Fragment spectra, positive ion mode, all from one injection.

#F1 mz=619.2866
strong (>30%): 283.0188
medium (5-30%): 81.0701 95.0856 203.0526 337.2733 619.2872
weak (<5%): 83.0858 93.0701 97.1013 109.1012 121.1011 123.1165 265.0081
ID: Lipid LPI 18:2 (C27H49O12P, [M+Na]+); chains and positions are not fixed. Observed at 4.9 min.
Peaks:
- 81.0701 C6H9+
- 95.0856 C7H11+
- 203.0526 C6H12NaO6+
- 265.0081 C6H11NaO8P+
- 283.0188 C6H13NaO9P+
- 619.2872 precursor

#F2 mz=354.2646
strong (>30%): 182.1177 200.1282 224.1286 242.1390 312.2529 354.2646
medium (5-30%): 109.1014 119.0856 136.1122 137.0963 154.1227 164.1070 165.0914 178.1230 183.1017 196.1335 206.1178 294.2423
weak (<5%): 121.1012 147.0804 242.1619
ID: Ion formula C20H36NO4+; adduct and structure open. Observed at 5.2 min.
Peaks:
- 109.1014 C8H13+
- 119.0856 C9H11+
- 136.1122 C9H14N+
- 137.0963 C9H13O+
- 154.1227 C9H16NO+
- 164.1070 C10H14NO+
- 165.0914 C10H13O2+
- 178.1230 C11H16NO+
- 182.1177 C10H16NO2+
- 183.1017 C10H15O3+
- 196.1335 C11H18NO2+
- 200.1282 C10H18NO3+
- 224.1286 C12H18NO3+
- 242.1390 C12H20NO4+
- 294.2423 C18H32NO2+
- 312.2529 C18H34NO3+
- 354.2646 precursor

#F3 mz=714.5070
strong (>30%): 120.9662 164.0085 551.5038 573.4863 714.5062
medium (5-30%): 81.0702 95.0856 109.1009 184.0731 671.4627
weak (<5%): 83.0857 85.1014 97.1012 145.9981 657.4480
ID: Ion formula C37H74NNaO8P+; adduct and structure open. Observed at 5.6 min.
Peaks:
- 81.0702 C6H9+
- 85.1014 C6H13+
- 95.0856 C7H11+
- 109.1009 C8H13+
- 164.0085 C2H8NNaO4P+
- 573.4863 C35H66NaO4+
- 671.4627 C35H69NaO8P+
- 714.5062 precursor

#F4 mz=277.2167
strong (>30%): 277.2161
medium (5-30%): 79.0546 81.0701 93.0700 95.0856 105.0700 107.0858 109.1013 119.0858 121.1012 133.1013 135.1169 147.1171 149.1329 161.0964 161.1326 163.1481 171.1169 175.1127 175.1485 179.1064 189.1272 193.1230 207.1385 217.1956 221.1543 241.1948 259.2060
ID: Ion formula C18H29O2+; adduct and structure open. Observed at 4.5 min.
Peaks:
- 79.0546 C6H7+
- 81.0701 C6H9+
- 93.0700 C7H9+
- 95.0856 C7H11+
- 105.0700 C8H9+
- 107.0858 C8H11+
- 109.1013 C8H13+
- 119.0858 C9H11+
- 121.1012 C9H13+
- 133.1013 C10H13+
- 135.1169 C10H15+
- 147.1171 C11H15+
- 149.1329 C11H17+
- 161.0964 C11H13O+
- 161.1326 C12H17+
- 163.1481 C12H19+
- 175.1127 C12H15O+
- 175.1485 C13H19+
- 179.1064 C11H15O2+
- 189.1272 C13H17O+
- 193.1230 C12H17O2+
- 207.1385 C13H19O2+
- 217.1956 C16H25+
- 221.1543 C14H21O2+
- 241.1948 C18H25+
- 259.2060 C18H27O+
- 277.2161 precursor

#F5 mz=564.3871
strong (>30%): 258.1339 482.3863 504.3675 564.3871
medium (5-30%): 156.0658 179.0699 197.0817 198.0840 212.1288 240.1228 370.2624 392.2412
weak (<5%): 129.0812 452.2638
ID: C30H55NNaO7+; most likely C30H55NO7 as [M+Na]+. No structure assigned. Observed at 5.8 min.
Peaks:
- 156.0658 C7H10NO3+
- 179.0699 C10H11O3+
- 197.0817 C10H13O4+
- 212.1288 C11H18NO3+
- 240.1228 C12H18NO4+
- 258.1339 C12H20NO5+
- 392.2412 C20H35NNaO5+
- 452.2638 C22H39NNaO7+
- 482.3863 C28H52NO5+
- 504.3675 C28H51NNaO5+
- 564.3871 precursor

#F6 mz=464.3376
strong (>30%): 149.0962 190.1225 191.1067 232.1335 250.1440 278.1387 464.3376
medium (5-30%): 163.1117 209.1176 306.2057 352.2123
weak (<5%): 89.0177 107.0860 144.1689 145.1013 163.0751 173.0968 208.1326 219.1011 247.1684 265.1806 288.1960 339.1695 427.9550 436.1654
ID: Ion formula C27H46NO5+; adduct and structure open. Observed at 5.8 min.
Peaks:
- 145.1013 C11H13+
- 149.0962 C10H13O+
- 163.1117 C11H15O+
- 190.1225 C12H16NO+
- 191.1067 C12H15O2+
- 209.1176 C12H17O3+
- 232.1335 C14H18NO2+
- 250.1440 C14H20NO3+
- 278.1387 C15H20NO4+
- 306.2057 C18H28NO3+
- 352.2123 C19H30NO5+
- 464.3376 precursor

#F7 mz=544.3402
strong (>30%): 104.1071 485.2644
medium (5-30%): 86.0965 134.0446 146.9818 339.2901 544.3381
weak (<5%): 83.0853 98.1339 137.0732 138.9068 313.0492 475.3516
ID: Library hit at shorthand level: LPC 18:1 | C26H52NO7P | [M+Na]+. Observed at 5.2 min.
Peaks:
- 83.0853 C6H11+
- 86.0965 C5H12N+
- 104.1071 C5H14NO+
- 146.9818 C2H5NaO4P+
- 339.2901 C21H39O3+
- 485.2644 C23H43NaO7P+
- 544.3381 precursor

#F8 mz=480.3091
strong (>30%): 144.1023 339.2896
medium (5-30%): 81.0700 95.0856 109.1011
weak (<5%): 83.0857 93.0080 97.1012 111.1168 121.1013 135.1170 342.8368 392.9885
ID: Level 3: LPE 18:1 | C23H46NO7P | [M+H]+. Double-bond position and branching are not determined. Observed at 5.1 min.
Peaks:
- 81.0700 C6H9+
- 83.0857 C6H11+
- 95.0856 C7H11+
- 109.1011 C8H13+
- 121.1013 C9H13+
- 135.1170 C10H15+
- 144.1023 C7H14NO2+
- 339.2896 C21H39O3+

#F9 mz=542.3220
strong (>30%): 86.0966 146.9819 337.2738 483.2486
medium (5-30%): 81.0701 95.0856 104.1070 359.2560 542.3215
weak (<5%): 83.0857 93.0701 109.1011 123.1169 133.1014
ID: C26H50NNaO7P+; most likely C26H50NO7P as [M+Na]+. No structure assigned. Observed at 5.0 min.
Peaks:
- 81.0701 C6H9+
- 86.0966 C5H12N+
- 95.0856 C7H11+
- 104.1070 C5H14NO+
- 146.9819 C2H5NaO4P+
- 337.2738 C21H37O3+
- 359.2560 C21H36NaO3+
- 483.2486 C23H41NaO7P+
- 542.3215 precursor

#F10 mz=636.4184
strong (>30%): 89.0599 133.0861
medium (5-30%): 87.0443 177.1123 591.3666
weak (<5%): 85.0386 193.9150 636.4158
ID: C28H62NO14+; most likely C28H58O14 as [M+NH4]+. No structure assigned. Class: Organooxygen compounds. Observed at 2.4 min.
Peaks:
- 87.0443 C4H7O2+
- 89.0599 C4H9O2+
- 133.0861 C6H13O3+
- 177.1123 C8H17O4+
- 636.4158 precursor
Chance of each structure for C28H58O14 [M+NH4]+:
- CCOCCOCCOCCOCCOCCOCCOCCOCCOCCOCCOCCOCCOCCO 0.19
- OCCOCCOCCOCCOCCOCCOCCCCOCCOCCOCCOCCOCCOCCO (in silico) 0.13
- none of these 0.68

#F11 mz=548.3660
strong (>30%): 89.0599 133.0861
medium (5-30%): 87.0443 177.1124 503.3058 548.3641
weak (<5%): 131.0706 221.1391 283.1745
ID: C24H54NO12+; most likely C24H50O12 as [M+NH4]+. No structure assigned. Observed at 2.3 min.
Peaks:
- 87.0443 C4H7O2+
- 89.0599 C4H9O2+
- 133.0861 C6H13O3+
- 177.1124 C8H17O4+
- 503.3058 C22H47O12+
- 548.3641 precursor
Chance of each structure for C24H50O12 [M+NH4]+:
- CCOCCOCCOCCOCCOCCOCCOCCOCCOCCOCCOCCO (in silico) 0.13
- none of these 0.87

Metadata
Organism or sample type: Bacillus subtilis
Mass spectrometer: Q Exactive
Preparation in this study: Cultures in LB at 30 C for 18 h; cells quenched in cold methanol, sonicated, dried, resuspended in 50% methanol with 1% formic acid; C18 Kinetex column, Q-Exactive positive DDA, resolution 17,500.
Study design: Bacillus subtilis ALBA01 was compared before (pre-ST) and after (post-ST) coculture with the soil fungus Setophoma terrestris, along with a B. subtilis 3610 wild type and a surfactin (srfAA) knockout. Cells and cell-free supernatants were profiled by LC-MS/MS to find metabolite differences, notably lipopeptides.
Run details: medium: LB
Data set: Bacilus subtilis fungus interaction II
Keywords: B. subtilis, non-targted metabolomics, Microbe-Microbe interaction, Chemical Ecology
